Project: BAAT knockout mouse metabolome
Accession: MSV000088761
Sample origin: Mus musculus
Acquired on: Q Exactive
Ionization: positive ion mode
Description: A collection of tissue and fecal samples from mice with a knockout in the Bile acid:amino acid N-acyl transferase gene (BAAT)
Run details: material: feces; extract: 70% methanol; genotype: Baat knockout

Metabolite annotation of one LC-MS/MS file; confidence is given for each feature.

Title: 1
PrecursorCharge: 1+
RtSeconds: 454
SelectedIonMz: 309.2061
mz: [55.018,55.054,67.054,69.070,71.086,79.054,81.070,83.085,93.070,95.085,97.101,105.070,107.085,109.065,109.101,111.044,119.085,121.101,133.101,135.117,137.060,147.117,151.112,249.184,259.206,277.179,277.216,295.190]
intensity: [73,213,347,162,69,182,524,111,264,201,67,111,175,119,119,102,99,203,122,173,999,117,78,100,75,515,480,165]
assignment: ["C3H3O+","C4H7+","C5H7+","C5H9+","C5H11+","C6H7+","C6H9+","C6H11+","C7H9+","C7H11+","C7H13+","C8H9+","C8H11+","C7H9O+","C8H13+","C6H7O2+ (C12H22O2 lost)","C9H11+ (C9H18O4 lost)",null,"C10H13+ (C8H16O4 lost)","C10H15+ (C8H14O4 lost)","C8H9O2+ (C10H20O2 lost)","C11H15+ (C7H14O4 lost)","C10H15O+ (C8H14O3 lost)","C16H25O2+ (C2H4O2 lost)",null,"C17H25O3+ (CH4O lost)",null,"C17H27O4+ (CH2 lost)"]
Interpretation: Ion formula C18H29O4+; adduct and structure open. Estimated probability 0.99.

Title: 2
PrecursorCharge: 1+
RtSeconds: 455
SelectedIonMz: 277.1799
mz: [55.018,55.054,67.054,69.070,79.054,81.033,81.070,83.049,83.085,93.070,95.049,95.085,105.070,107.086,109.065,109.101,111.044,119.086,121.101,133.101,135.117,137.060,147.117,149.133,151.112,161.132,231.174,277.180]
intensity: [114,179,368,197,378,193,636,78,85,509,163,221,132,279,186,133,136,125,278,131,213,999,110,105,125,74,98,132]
assignment: ["C3H3O+","C4H7+","C5H7+","C5H9+","C6H7+ (C11H18O3 lost)","C5H5O+ (C12H20O2 lost)","C6H9+ (C11H16O3 lost)","C5H7O+ (C12H18O2 lost)","C6H11+ (C11H14O3 lost)","C7H9+ (C10H16O3 lost)","C6H7O+ (C11H18O2 lost)","C7H11+ (C10H14O3 lost)","C8H9+ (C9H16O3 lost)","C8H11+ (C9H14O3 lost)","C7H9O+ (C10H16O2 lost)","C8H13+ (C9H12O3 lost)","C6H7O2+ (C11H18O lost)","C9H11+ (C8H14O3 lost)",null,"C10H13+ (C7H12O3 lost)","C10H15+ (C7H10O3 lost)","C8H9O2+ (C9H16O lost)","C11H15+ (C6H10O3 lost)","C11H17+ (C6H8O3 lost)","C10H15O+ (C7H10O2 lost)","C12H17+ (C5H8O3 lost)","C16H23O+ (CH2O2 lost)","C17H25O3+ (precursor)"]
Interpretation: Ion formula C17H25O3+; adduct and structure open. Estimated probability 1.00. May be an in-source fragment of 1.

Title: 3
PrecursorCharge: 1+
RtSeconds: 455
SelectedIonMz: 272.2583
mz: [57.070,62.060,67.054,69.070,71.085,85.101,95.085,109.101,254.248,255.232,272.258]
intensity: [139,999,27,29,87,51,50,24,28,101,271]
assignment: ["C4H9+","C2H8NO+","C5H7+","C5H9+","C5H11+","C6H13+ (C10H21NO2 lost)","C7H11+ (C9H23NO2 lost)",null,"C16H32NO+ (H2O lost)",null,"C16H34NO2+ (precursor)"]
Interpretation: Putatively Myristoyl Ethanolamide (C16H33NO2, [M+H]+): CCCCCCCCCCCCCC(=O)NCCO The spectrum does not place double bonds or branches. Compound class: Organic nitrogen compounds / Organonitrogen compounds.

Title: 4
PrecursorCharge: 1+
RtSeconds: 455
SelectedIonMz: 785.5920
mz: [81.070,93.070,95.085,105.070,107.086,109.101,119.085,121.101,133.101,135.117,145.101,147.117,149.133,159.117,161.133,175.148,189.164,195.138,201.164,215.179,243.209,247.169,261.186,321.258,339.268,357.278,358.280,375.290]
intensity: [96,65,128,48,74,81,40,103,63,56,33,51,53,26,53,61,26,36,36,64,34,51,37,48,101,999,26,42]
assignment: ["C6H9+","C7H9+","C7H11+","C8H9+","C8H11+","C8H13+","C9H11+",null,"C10H13+","C10H15+",null,"C11H15+","C11H17+",null,"C12H17+","C13H19+",null,null,null,"C16H23+",null,"C16H23O2+",null,"C24H33+","C24H35O+","C24H37O2+",null,"C24H39O3+"]
Interpretation: Ion formula C48H81O8+; adduct and structure open. Class: Steroids and steroid derivatives. Estimated probability 1.00.
Possible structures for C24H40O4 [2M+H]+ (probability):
30% Deoxycholic acid, CC(CCC(=O)O)C1CCC2C3CCC4CC(O)CCC4(C)C3CC(O)C12C
14% ChenoDeoxyCholic acid, CC(CCC(=O)O)C1CCC2C3C(O)CC4CC(O)CCC4(C)C3CCC12C
7% Hyodeoxycholic acid, CC(CCC(=O)O)C1CCC2C3CC(O)C4CC(O)CCC4(C)C3CCC12C
4% 1beta,3alpha-Dihydroxy-5beta-cholan-24-oic Acid, CC(CCC(=O)O)C1CCC2C3CCC4CC(O)CC(O)C4(C)C3CCC12C
4% CC(CCC(=O)O)C1CCC2C3CCC4CC(O)CCC4(C)C3C(O)CC12C
41% none of these

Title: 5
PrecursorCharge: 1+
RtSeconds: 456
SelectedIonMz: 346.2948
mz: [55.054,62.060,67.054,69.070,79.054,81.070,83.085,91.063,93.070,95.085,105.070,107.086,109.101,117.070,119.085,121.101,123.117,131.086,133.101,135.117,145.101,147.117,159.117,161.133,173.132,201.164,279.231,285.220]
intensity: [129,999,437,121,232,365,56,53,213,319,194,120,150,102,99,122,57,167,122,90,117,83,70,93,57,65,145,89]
assignment: ["C4H7+","C2H8NO+","C5H7+","C5H9+","C6H7+","C6H9+","C6H11+",null,"C7H9+","C7H11+","C8H9+","C8H11+","C8H13+","C9H9+","C9H11+",null,"C9H15+","C10H11+","C10H13+","C10H15+","C11H13+","C11H15+ (C8H25NO4 lost)","C12H15+ (C7H25NO4 lost)","C12H17+ (C7H23NO4 lost)","C13H17+ (C6H23NO4 lost)",null,"C18H31O2+ (CH9NO2 lost)",null]
Interpretation: Ion formula C19H40NO4+; adduct and structure open. Estimated probability 0.92.
